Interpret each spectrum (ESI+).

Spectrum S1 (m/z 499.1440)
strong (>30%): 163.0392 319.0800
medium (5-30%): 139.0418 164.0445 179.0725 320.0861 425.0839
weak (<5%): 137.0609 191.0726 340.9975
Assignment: C22H27O13+; most likely C22H26O13 as [M+H]+. No structure assigned. Confidence 0.92. Eluted at 193 s.
Assigned peaks: 163.0392 C9H7O3+; 319.0800 C16H15O7+

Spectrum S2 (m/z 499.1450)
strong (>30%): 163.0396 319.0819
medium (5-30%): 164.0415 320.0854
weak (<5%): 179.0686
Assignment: C22H27O13+; most likely C22H26O13 as [M+H]+. No structure assigned. Likely class: Cinnamic acids and derivatives. Confidence 0.96. Eluted at 187 s.
Assigned peaks: 163.0396 C9H7O3+; 319.0819 C16H15O7+

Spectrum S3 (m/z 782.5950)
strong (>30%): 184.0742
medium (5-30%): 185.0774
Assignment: Ion formula C43H86NNaO7P+; adduct and structure open. Likely class: Glycerophospholipids. Another ion of the same compound would help confirm this. Confidence 0.91. Eluted at 612 s.

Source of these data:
Species: Camellia sinensis
Material: green tea
Data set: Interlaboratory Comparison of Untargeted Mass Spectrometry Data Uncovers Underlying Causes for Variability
